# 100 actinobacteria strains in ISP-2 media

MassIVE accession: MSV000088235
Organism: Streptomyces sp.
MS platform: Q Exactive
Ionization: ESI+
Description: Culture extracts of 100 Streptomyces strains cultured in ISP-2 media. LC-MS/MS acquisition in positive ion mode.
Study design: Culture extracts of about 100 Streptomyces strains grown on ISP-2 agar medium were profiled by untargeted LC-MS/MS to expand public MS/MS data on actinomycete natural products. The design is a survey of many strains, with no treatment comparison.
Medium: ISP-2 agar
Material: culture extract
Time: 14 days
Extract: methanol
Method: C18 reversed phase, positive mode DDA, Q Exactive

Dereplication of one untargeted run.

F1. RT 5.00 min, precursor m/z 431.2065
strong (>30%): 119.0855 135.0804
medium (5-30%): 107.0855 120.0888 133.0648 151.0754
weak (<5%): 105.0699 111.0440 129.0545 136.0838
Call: Ion formula probably C24H31O7+.

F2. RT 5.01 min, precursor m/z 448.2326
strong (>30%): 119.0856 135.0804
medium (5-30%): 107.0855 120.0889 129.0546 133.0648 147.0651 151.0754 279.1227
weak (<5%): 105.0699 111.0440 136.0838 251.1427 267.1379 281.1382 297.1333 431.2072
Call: Fragments: 151.0754 C9H11O2+, 135.0804 C9H11O+, 133.0648 C9H9O+, 129.0546 C6H9O3+, 119.0856 C9H11+, 107.0855 C8H11+. Ion C24H34NO7+, likely [M+NH4]+ of C24H30O7; structure open.

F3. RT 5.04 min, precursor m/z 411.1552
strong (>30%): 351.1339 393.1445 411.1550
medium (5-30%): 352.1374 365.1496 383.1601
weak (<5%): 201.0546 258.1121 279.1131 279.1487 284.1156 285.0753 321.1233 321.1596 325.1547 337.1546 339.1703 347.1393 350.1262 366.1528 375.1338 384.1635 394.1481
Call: Peaks explained: 393.1445 C22H21N2O5+, 351.1339 C20H19N2O4+. Ion C22H23N2O6+, likely [M+H]+ of C22H22N2O6; structure open.

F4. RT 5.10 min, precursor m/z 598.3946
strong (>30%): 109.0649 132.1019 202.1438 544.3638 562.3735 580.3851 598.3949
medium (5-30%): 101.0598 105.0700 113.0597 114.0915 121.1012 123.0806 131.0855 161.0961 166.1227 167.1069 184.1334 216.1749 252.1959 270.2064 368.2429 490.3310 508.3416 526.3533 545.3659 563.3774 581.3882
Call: Composition C32H56NO9+; not identified further.

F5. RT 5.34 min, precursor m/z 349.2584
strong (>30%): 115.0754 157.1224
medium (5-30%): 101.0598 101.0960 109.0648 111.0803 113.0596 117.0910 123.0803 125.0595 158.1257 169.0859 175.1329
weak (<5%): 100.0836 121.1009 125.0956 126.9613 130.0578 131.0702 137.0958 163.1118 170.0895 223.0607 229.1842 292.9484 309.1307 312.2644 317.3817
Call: Composition C18H37O6+; not identified further.

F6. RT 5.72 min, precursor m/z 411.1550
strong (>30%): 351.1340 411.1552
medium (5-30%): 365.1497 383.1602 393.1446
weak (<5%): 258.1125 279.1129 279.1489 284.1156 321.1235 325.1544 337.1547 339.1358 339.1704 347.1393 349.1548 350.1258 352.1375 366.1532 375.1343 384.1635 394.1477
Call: Ion C22H23N2O6+, likely [M+H]+ of C22H22N2O6; structure open.

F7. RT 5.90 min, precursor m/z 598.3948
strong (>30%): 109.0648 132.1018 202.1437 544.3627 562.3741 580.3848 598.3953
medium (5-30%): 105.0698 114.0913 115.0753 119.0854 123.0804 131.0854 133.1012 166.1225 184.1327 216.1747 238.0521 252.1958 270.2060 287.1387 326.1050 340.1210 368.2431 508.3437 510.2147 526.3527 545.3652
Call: Peaks explained: 562.3741 C32H52NO7+, 544.3627 C32H50NO6+, 202.1437 C10H20NO3+. Composition C32H56NO9+; not identified further.

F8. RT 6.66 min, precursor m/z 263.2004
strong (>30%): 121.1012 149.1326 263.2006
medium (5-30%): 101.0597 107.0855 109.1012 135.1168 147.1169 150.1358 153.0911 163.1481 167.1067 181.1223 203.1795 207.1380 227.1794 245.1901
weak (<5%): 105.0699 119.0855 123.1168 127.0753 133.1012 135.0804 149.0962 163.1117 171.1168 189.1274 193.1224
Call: Fragment formulas: 149.1326 C11H17+, 121.1012 C9H13+. Composition C17H27O2+; not identified further.

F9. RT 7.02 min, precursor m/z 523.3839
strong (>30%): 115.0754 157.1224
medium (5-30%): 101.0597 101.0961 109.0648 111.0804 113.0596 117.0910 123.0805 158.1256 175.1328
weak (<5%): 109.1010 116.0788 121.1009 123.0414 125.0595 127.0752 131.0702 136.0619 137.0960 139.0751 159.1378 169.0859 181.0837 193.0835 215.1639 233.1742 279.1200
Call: Composition C27H55O9+; not identified further. Another ion of the same compound would help confirm this.
